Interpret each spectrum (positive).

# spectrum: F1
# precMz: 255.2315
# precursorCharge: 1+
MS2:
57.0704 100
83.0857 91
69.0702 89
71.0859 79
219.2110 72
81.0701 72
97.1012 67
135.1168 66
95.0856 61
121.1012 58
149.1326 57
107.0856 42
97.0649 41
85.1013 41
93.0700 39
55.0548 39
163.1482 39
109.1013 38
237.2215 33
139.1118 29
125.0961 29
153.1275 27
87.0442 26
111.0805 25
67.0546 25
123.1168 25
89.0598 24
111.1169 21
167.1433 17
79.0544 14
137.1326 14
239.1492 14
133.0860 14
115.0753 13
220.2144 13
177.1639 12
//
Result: Composition C16H31O2+; not identified further. Likely class: Fatty Acyls. tR 4.0 min.
Annotated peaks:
- 55.0548 C4H7+
- 57.0704 C4H9+ (loss of C12H22O2)
- 67.0546 C5H7+ (loss of C11H24O2)
- 69.0702 C5H9+ (loss of C11H22O2)
- 71.0859 C5H11+ (loss of C11H20O2)
- 79.0544 C6H7+ (loss of C10H24O2)
- 81.0701 C6H9+ (loss of C10H22O2)
- 83.0857 C6H11+ (loss of C10H20O2)
- 85.1013 C6H13+ (loss of C10H18O2)
- 87.0442 C4H7O2+ (loss of C12H24)
- 93.0700 C7H9+ (loss of C9H22O2)
- 95.0856 C7H11+ (loss of C9H20O2)
- 97.0649 C6H9O+ (loss of C10H22O)
- 97.1012 C7H13+ (loss of C9H18O2)
- 107.0856 C8H11+ (loss of C8H20O2)
- 109.1013 C8H13+ (loss of C8H18O2)
- 111.0805 C7H11O+ (loss of C9H20O)
- 111.1169 C8H15+ (loss of C8H16O2)
- 115.0753 C6H11O2+ (loss of C10H20)
- 123.1168 C9H15+ (loss of C7H16O2)
- 125.0961 C8H13O+ (loss of C8H18O)
- 135.1168 C10H15+ (loss of C6H16O2)
- 137.1326 C10H17+ (loss of C6H14O2)
- 139.1118 C9H15O+ (loss of C7H16O)
- 153.1275 C10H17O+ (loss of C6H14O)
- 167.1433 C11H19O+ (loss of C5H12O)
- 177.1639 C13H21+ (loss of C3H10O2)
- 219.2110 C16H27+ (loss of 2 H2O)
- 237.2215 C16H29O+ (loss of H2O)

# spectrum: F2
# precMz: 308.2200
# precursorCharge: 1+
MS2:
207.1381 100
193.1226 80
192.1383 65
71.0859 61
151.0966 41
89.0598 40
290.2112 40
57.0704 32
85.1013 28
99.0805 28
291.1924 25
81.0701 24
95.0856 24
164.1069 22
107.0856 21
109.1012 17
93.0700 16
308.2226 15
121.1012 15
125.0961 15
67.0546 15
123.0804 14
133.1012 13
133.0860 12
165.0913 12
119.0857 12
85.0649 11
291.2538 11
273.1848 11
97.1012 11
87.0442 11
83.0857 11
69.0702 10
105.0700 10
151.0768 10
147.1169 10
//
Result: Composition C18H30NO3+; not identified further. tR 4.0 min.
Annotated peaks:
- 57.0704 C4H9+
- 67.0546 C5H7+
- 69.0702 C5H9+
- 71.0859 C5H11+
- 81.0701 C6H9+
- 83.0857 C6H11+
- 85.0649 C5H9O+
- 85.1013 C6H13+
- 87.0442 C4H7O2+
- 93.0700 C7H9+
- 95.0856 C7H11+
- 97.1012 C7H13+
- 99.0805 C6H11O+
- 105.0700 C8H9+
- 107.0856 C8H11+
- 109.1012 C8H13+ (loss of C10H17NO3)
- 119.0857 C9H11+ (loss of C9H19NO3)
- 123.0804 C8H11O+ (loss of C10H19NO2)
- 125.0961 C8H13O+ (loss of C10H17NO2)
- 133.1012 C10H13+ (loss of C8H17NO3)
- 147.1169 C11H15+ (loss of C7H15NO3)
- 164.1069 C10H14NO+ (loss of C8H16O2)
- 165.0913 C10H13O2+ (loss of C8H17NO)
- 192.1383 C12H18NO+ (loss of C6H12O2)
- 193.1226 C12H17O2+ (loss of C6H13NO)
- 207.1381 C13H19O2+ (loss of C5H11NO)
- 273.1848 C18H25O2+ (loss of H2O + NH3)
- 290.2112 C18H28NO2+ (loss of H2O)
- 308.2226 precursor

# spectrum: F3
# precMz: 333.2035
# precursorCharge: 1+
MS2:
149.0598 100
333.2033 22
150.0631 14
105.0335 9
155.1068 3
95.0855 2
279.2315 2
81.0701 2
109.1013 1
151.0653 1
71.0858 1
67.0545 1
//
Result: Composition C18H30NaO4+; not identified further. Another ion of the same compound would help confirm this. tR 4.0 min.
Annotated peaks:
- 105.0335 C7H5O+
- 149.0598 C9H9O2+ (loss of C9H21NaO2)
- 333.2033 precursor

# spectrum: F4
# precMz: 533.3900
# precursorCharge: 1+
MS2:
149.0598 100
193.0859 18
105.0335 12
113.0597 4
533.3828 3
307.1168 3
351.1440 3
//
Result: Unassigned. tR 4.0 min.

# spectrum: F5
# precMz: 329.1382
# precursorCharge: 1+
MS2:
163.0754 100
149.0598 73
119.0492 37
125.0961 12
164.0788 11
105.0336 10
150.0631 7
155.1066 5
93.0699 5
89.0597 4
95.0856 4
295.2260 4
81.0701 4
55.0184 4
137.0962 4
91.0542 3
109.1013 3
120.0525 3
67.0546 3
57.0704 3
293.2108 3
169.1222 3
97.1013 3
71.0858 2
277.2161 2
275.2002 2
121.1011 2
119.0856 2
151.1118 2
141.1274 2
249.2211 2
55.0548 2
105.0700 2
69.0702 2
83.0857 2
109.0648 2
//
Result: Likely formula C19H20O5 ([M+H]+, ion C19H21O5+). Likely class: Benzene and substituted derivatives. tR 4.1 min.
Annotated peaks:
- 93.0699 C7H9+
- 95.0856 C7H11+
- 105.0336 C7H5O+
- 119.0492 C8H7O+
- 125.0961 C8H13O+
- 149.0598 C9H9O2+ (loss of C10H12O3)
- 155.1066 C9H15O2+ (loss of C10H6O3)
- 163.0754 C10H11O2+ (loss of C9H10O3)

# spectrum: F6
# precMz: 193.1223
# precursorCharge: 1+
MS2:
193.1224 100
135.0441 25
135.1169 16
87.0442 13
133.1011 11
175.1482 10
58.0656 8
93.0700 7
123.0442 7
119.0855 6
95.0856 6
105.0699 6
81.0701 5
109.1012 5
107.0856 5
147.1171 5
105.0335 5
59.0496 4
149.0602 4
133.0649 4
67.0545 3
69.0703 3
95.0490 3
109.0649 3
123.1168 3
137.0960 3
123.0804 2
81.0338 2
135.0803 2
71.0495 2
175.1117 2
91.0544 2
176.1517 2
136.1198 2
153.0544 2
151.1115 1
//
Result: Likely formula C12H16O2 ([M+H]+, ion C12H17O2+). tR 4.1 min.
Annotated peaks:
- 59.0496 C3H7O+ (loss of C9H10O)
- 67.0545 C5H7+ (loss of C7H10O2)
- 69.0703 C5H9+ (loss of C7H8O2)
- 71.0495 C4H7O+ (loss of C8H10O)
- 81.0338 C5H5O+ (loss of C7H12O)
- 81.0701 C6H9+ (loss of C6H8O2)
- 87.0442 C4H7O2+ (loss of C8H10)
- 91.0544 C7H7+ (loss of C5H10O2)
- 93.0700 C7H9+ (loss of C5H8O2)
- 95.0490 C6H7O+ (loss of C6H10O)
- 95.0856 C7H11+ (loss of C5H6O2)
- 105.0335 C7H5O+ (loss of C5H12O)
- 105.0699 C8H9+ (loss of C4H8O2)
- 107.0856 C8H11+ (loss of C4H6O2)
- 109.0649 C7H9O+ (loss of C5H8O)
- 109.1012 C8H13+ (loss of C4H4O2)
- 119.0855 C9H11+ (loss of C3H6O2)
- 123.0442 C7H7O2+ (loss of C5H10)
- 123.0804 C8H11O+ (loss of C4H6O)
- 123.1168 C9H15+ (loss of C3H2O2)
- 133.0649 C9H9O+ (loss of C3H8O)
- 133.1011 C10H13+ (loss of C2H4O2)
- 135.0441 C8H7O2+ (loss of C4H10)
- 135.0803 C9H11O+ (loss of C3H6O)
- 135.1169 C10H15+ (loss of C2H2O2)
- 137.0960 C9H13O+ (loss of C3H4O)
- 147.1171 C11H15+ (loss of CH2O2)
- 149.0602 C9H9O2+ (loss of C3H8)
- 151.1115 C10H15O+ (loss of C2H2O)
- 175.1117 C12H15O+ (loss of H2O)
- 193.1224 precursor

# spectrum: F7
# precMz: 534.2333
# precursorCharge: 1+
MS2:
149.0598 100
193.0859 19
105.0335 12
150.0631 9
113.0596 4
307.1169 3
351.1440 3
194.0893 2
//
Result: Likely formula C27H32O10 ([M+NH4]+, ion C27H36NO10+). Likely class: Benzene and substituted derivatives. tR 4.1 min.
Ranked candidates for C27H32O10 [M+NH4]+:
- O=C(CCCC(=O)OCCOCCOC(=O)c1ccccc1)OCCOCCOC(=O)c1ccccc1 (in silico), p=20%
- something else, p=80%
Annotated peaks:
- 105.0335 C7H5O+
- 113.0596 C6H9O2+
- 149.0598 C9H9O2+
- 193.0859 C11H13O3+

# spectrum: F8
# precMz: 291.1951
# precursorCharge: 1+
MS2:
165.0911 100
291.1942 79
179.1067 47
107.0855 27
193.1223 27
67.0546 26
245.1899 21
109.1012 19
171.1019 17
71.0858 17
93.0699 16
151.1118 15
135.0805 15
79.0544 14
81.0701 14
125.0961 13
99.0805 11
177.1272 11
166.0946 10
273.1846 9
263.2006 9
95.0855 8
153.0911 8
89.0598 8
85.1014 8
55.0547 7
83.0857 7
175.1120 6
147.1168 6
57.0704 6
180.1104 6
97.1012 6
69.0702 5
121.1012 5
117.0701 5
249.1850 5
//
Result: Composition C18H27O3+; not identified further. tR 4.1 min.
Annotated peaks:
- 55.0547 C4H7+
- 57.0704 C4H9+
- 67.0546 C5H7+
- 69.0702 C5H9+
- 71.0858 C5H11+
- 79.0544 C6H7+
- 81.0701 C6H9+
- 83.0857 C6H11+
- 85.1014 C6H13+
- 93.0699 C7H9+ (loss of C11H18O3)
- 95.0855 C7H11+ (loss of C11H16O3)
- 97.1012 C7H13+ (loss of C11H14O3)
- 99.0805 C6H11O+ (loss of C12H16O2)
- 107.0855 C8H11+ (loss of C10H16O3)
- 109.1012 C8H13+ (loss of C10H14O3)
- 117.0701 C9H9+ (loss of C9H18O3)
- 125.0961 C8H13O+ (loss of C10H14O2)
- 135.0805 C9H11O+ (loss of C9H16O2)
- 147.1168 C11H15+ (loss of C7H12O3)
- 151.1118 C10H15O+ (loss of C8H12O2)
- 153.0911 C9H13O2+ (loss of C9H14O)
- 165.0911 C10H13O2+ (loss of C8H14O)
- 171.1019 C9H15O3+ (loss of C9H12)
- 175.1120 C12H15O+ (loss of C6H12O2)
- 177.1272 C12H17O+ (loss of C6H10O2)
- 179.1067 C11H15O2+ (loss of C7H12O)
- 193.1223 C12H17O2+ (loss of C6H10O)
- 245.1899 C17H25O+ (loss of CH2O2)
- 249.1850 C16H25O2+ (loss of C2H2O)
- 263.2006 C17H27O2+ (loss of CO)
- 273.1846 C18H25O2+ (loss of H2O)
- 291.1942 precursor

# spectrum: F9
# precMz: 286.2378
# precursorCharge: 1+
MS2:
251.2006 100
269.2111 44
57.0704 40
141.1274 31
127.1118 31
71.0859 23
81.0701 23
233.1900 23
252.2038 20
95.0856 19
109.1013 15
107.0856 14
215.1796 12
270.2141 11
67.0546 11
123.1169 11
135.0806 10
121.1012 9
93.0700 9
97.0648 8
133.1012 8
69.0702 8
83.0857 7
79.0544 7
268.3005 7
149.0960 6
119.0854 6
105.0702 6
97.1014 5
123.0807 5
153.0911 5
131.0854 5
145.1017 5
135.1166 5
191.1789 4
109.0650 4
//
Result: Composition C16H32NO3+; not identified further. tR 4.1 min.
Annotated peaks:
- 57.0704 C4H9+
- 67.0546 C5H7+
- 69.0702 C5H9+
- 71.0859 C5H11+
- 79.0544 C6H7+
- 81.0701 C6H9+
- 83.0857 C6H11+
- 93.0700 C7H9+ (loss of C9H23NO3)
- 95.0856 C7H11+ (loss of C9H21NO3)
- 97.0648 C6H9O+ (loss of C10H23NO2)
- 97.1014 C7H13+ (loss of C9H19NO3)
- 105.0702 C8H9+ (loss of C8H23NO3)
- 107.0856 C8H11+ (loss of C8H21NO3)
- 109.0650 C7H9O+ (loss of C9H23NO2)
- 109.1013 C8H13+ (loss of C8H19NO3)
- 119.0854 C9H11+ (loss of C7H21NO3)
- 123.0807 C8H11O+ (loss of C8H21NO2)
- 123.1169 C9H15+ (loss of C7H17NO3)
- 127.1118 C8H15O+ (loss of C8H17NO2)
- 131.0854 C10H11+ (loss of C6H21NO3)
- 133.1012 C10H13+ (loss of C6H19NO3)
- 135.0806 C9H11O+ (loss of C7H21NO2)
- 135.1166 C10H15+ (loss of C6H17NO3)
- 141.1274 C9H17O+ (loss of C7H15NO2)
- 145.1017 C11H13+ (loss of C5H19NO3)
- 149.0960 C10H13O+ (loss of C6H19NO2)
- 153.0911 C9H13O2+ (loss of C7H19NO)
- 191.1789 C14H23+ (loss of C2H9NO3)
- 215.1796 C16H23+ (loss of H9NO3)
- 233.1900 C16H25O+ (loss of 2 H2O + NH3)
- 251.2006 C16H27O2+ (loss of H2O + NH3)
- 269.2111 C16H29O3+ (loss of NH3)

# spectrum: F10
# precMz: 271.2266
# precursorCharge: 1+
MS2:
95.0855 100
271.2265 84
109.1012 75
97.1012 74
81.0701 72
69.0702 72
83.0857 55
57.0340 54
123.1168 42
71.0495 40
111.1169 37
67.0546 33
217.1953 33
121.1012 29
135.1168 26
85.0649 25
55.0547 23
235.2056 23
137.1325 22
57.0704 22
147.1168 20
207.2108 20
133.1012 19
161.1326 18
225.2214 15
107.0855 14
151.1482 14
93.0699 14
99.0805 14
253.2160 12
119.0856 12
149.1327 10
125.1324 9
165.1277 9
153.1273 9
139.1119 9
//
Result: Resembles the [M+H]+ spectrum of FA 18:2;O (m/z 297.2424); the precursor differs by -C2H2. That gives C16H30O3 ([M+H]+). Reads as C2H2 fewer. The link is tentative. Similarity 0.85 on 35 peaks. tR 4.2 min.
Annotated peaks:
- 55.0547 C4H7+
- 57.0340 C3H5O+
- 57.0704 C4H9+
- 67.0546 C5H7+
- 69.0702 C5H9+
- 71.0495 C4H7O+
- 81.0701 C6H9+ (loss of C10H22O3)
- 83.0857 C6H11+ (loss of C10H20O3)
- 85.0649 C5H9O+ (loss of C11H22O2)
- 93.0699 C7H9+ (loss of C9H22O3)
- 95.0855 C7H11+ (loss of C9H20O3)
- 97.1012 C7H13+ (loss of C9H18O3)
- 99.0805 C6H11O+ (loss of C10H20O2)
- 107.0855 C8H11+ (loss of C8H20O3)
- 109.1012 C8H13+ (loss of C8H18O3)
- 111.1169 C8H15+ (loss of C8H16O3)
- 119.0856 C9H11+ (loss of C7H20O3)
- 123.1168 C9H15+ (loss of C7H16O3)
- 133.1012 C10H13+ (loss of C6H18O3)
- 135.1168 C10H15+ (loss of C6H16O3)
- 137.1325 C10H17+ (loss of C6H14O3)
- 139.1119 C9H15O+ (loss of C7H16O2)
- 147.1168 C11H15+ (loss of C5H16O3)
- 149.1327 C11H17+ (loss of C5H14O3)
- 153.1273 C10H17O+ (loss of C6H14O2)
- 217.1953 C16H25+ (loss of 3 H2O)
- 235.2056 C16H27O+ (loss of 2 H2O)
- 253.2160 C16H29O2+ (loss of H2O)
- 271.2265 precursor

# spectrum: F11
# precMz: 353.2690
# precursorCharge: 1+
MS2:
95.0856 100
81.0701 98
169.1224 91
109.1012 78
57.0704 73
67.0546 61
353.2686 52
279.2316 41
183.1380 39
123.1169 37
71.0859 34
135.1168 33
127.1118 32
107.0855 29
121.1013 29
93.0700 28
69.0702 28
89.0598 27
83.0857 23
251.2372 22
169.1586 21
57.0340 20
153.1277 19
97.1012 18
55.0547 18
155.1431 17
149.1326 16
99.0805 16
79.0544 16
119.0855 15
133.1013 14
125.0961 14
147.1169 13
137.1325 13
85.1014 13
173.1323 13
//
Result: Composition C21H37O4+; not identified further. tR 4.2 min.
Annotated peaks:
- 55.0547 C4H7+
- 57.0340 C3H5O+
- 57.0704 C4H9+
- 67.0546 C5H7+
- 69.0702 C5H9+
- 71.0859 C5H11+
- 79.0544 C6H7+
- 81.0701 C6H9+
- 83.0857 C6H11+
- 85.1014 C6H13+
- 93.0700 C7H9+
- 95.0856 C7H11+
- 97.1012 C7H13+
- 99.0805 C6H11O+
- 107.0855 C8H11+
- 109.1012 C8H13+
- 119.0855 C9H11+
- 123.1169 C9H15+
- 125.0961 C8H13O+
- 127.1118 C8H15O+
- 133.1013 C10H13+
- 135.1168 C10H15+
- 137.1325 C10H17+
- 147.1169 C11H15+
- 149.1326 C11H17+
- 153.1277 C10H17O+
- 155.1431 C10H19O+ (loss of C11H18O3)
- 169.1224 C10H17O2+ (loss of C11H20O2)
- 169.1586 C11H21O+ (loss of C10H16O3)
- 173.1323 C13H17+ (loss of C8H20O4)
- 183.1380 C11H19O2+ (loss of C10H18O2)
- 251.2372 C17H31O+ (loss of C4H6O3)
- 279.2316 C18H31O2+ (loss of C3H6O2)
- 353.2686 precursor

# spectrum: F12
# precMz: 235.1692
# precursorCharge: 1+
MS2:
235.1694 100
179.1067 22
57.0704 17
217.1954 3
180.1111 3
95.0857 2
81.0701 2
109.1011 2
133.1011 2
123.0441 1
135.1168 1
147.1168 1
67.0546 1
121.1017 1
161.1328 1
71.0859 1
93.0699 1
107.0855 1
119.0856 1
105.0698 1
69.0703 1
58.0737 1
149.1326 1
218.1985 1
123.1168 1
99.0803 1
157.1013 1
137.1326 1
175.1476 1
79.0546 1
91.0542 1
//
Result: Likely formula C15H22O2 ([M+H]+, ion C15H23O2+). tR 4.2 min.
Ranked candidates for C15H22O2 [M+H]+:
- 3,5-Ditert-butyl-4-hydroxybenzaldehyde, CC(C)(C)c1cc(C=O)cc(C(C)(C)C)c1O, p=22%
- 3,5-Di-tert-butylsalicylaldehyde, CC(C)(C)c1cc(C=O)c(O)c(C(C)(C)C)c1, p=13%
- 3,5-Di-tert-butylbenzoic acid, CC(C)(C)c1cc(C(=O)O)cc(C(C)(C)C)c1, p=4%
- something else, p=61%
Annotated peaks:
- 57.0704 C4H9+ (loss of C11H14O2)
- 67.0546 C5H7+ (loss of C10H16O2)
- 71.0859 C5H11+ (loss of C10H12O2)
- 81.0701 C6H9+ (loss of C9H14O2)
- 93.0699 C7H9+ (loss of C8H14O2)
- 95.0857 C7H11+ (loss of C8H12O2)
- 107.0855 C8H11+ (loss of C7H12O2)
- 109.1011 C8H13+ (loss of C7H10O2)
- 123.0441 C7H7O2+ (loss of C8H16)
- 133.1011 C10H13+ (loss of C5H10O2)
- 135.1168 C10H15+ (loss of C5H8O2)
- 147.1168 C11H15+ (loss of C4H8O2)
- 161.1328 C12H17+ (loss of C3H6O2)
- 179.1067 C11H15O2+ (loss of C4H8)
- 235.1694 precursor

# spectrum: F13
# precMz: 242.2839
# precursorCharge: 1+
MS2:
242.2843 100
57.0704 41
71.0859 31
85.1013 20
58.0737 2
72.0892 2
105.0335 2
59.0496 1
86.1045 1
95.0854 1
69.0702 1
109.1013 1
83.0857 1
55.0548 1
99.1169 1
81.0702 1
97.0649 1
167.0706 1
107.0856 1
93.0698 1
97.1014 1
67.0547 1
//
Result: Composition C16H36N+; not identified further. Likely class: Organonitrogen compounds. tR 4.2 min.
Annotated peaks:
- 57.0704 C4H9+ (loss of C12H27N)
- 71.0859 C5H11+ (loss of C11H25N)
- 85.1013 C6H13+ (loss of C10H23N)
- 242.2843 precursor

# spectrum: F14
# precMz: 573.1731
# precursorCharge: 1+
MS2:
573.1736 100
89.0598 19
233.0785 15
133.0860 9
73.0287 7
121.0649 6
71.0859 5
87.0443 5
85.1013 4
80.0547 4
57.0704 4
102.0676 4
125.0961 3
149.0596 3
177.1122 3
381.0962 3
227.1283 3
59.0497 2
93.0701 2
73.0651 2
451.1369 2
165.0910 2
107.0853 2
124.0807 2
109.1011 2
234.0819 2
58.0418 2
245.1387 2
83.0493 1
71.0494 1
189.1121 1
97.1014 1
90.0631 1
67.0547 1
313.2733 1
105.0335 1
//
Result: Likely formula C30H30O10 ([M+Na]+, ion C30H30NaO10+). Another ion of the same compound would help confirm this. tR 4.2 min.
Annotated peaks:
- 57.0704 C4H9+
- 59.0497 C3H7O+
- 67.0547 C5H7+
- 71.0494 C4H7O+
- 71.0859 C5H11+
- 73.0287 C3H5O2+
- 73.0651 C4H9O+
- 83.0493 C5H7O+
- 85.1013 C6H13+
- 87.0443 C4H7O2+
- 89.0598 C4H9O2+
- 93.0701 C7H9+
- 97.1014 C7H13+
- 105.0335 C7H5O+
- 107.0853 C8H11+
- 109.1011 C8H13+
- 121.0649 C8H9O+
- 125.0961 C8H13O+
- 133.0860 C6H13O3+
- 149.0596 C9H9O2+
- 165.0910 C10H13O2+
- 177.1122 C8H17O4+
- 189.1121 C9H17O4+
- 227.1283 C12H19O4+
- 233.0785 C11H14NaO4+
- 245.1387 C12H21O5+
- 573.1736 precursor

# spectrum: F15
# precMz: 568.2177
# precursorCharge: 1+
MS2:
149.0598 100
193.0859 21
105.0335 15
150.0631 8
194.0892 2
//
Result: Likely formula C30H30O10 ([M+NH4]+, ion C30H34NO10+). tR 4.2 min.
Ranked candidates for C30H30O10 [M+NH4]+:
- O=C(OCCOCCOC(=O)c1ccccc1C(=O)OCCOCCOC(=O)c1ccccc1)c1ccccc1 (in silico), p=19%
- something else, p=81%
Annotated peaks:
- 105.0335 C7H5O+
- 149.0598 C9H9O2+
- 193.0859 C11H13O3+

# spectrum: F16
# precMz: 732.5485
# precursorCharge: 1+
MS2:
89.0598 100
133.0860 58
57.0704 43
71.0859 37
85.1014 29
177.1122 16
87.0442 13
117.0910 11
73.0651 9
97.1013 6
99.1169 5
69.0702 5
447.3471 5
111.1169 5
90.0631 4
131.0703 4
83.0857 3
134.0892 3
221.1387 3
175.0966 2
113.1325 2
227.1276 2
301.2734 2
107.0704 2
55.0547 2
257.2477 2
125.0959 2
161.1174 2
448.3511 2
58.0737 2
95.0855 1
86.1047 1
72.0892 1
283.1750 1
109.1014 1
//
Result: Likely formula C36H74O13 ([M+NH4]+, ion C36H78NO13+). Likely class: Organooxygen compounds. tR 4.3 min.
Ranked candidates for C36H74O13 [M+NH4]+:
- CCCCCCCCCCCCOCCOCCOCCOCCOCCOCCOCCOCCOCCOCCOCCOCCO, p=46%
- something else, p=54%
Annotated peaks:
- 57.0704 C4H9+
- 69.0702 C5H9+
- 71.0859 C5H11+
- 73.0651 C4H9O+
- 85.1014 C6H13+
- 87.0442 C4H7O2+
- 89.0598 C4H9O2+
- 97.1013 C7H13+
- 99.1169 C7H15+
- 111.1169 C8H15+
- 117.0910 C6H13O2+
- 133.0860 C6H13O3+
- 177.1122 C8H17O4+

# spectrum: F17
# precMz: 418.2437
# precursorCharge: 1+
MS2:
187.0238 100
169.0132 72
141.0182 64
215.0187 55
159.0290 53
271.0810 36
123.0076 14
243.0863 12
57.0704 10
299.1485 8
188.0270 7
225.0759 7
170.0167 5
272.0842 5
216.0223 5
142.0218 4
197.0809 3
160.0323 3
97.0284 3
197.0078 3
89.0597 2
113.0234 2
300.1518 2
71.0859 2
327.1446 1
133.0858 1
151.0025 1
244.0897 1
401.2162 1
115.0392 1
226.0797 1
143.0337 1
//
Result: Likely formula C20H32O8 ([M+NH4]+, ion C20H36NO8+). Likely class: Carboxylic acids and derivatives. tR 4.4 min.
Annotated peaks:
- 57.0704 C4H9+
- 141.0182 C6H5O4+
- 159.0290 C6H7O5+
- 169.0132 C7H5O5+
- 187.0238 C7H7O6+
- 215.0187 C8H7O7+
- 225.0759 C11H13O5+ (loss of C9H23NO3)
- 243.0863 C11H15O6+ (loss of C9H21NO2)
- 299.1485 C15H23O6+ (loss of C5H13NO2)

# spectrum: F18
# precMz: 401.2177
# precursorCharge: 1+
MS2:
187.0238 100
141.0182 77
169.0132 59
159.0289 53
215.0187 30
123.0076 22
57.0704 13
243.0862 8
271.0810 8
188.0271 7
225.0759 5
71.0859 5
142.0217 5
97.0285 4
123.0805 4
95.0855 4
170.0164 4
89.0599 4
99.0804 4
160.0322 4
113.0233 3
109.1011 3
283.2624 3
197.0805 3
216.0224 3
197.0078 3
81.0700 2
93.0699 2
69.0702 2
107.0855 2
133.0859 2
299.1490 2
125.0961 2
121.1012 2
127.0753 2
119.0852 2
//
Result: Likely formula C20H32O8 ([M+H]+, ion C20H33O8+). Likely class: Carboxylic acids and derivatives. tR 4.4 min.
Annotated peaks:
- 57.0704 C4H9+
- 71.0859 C5H11+
- 97.0285 C5H5O2+
- 123.0805 C8H11O+
- 141.0182 C6H5O4+
- 159.0289 C6H7O5+
- 169.0132 C7H5O5+
- 187.0238 C7H7O6+
- 215.0187 C8H7O7+ (loss of C12H26O)
- 225.0759 C11H13O5+ (loss of C9H20O3)
- 243.0862 C11H15O6+ (loss of C9H18O2)
- 271.0810 C12H15O7+ (loss of C8H18O)

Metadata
Source: Homo sapiens
MS platform: Q Exactive
Method: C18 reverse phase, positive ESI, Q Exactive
Material: feces
Extract: ethanol-water (9:1)
Time: day 1
MassIVE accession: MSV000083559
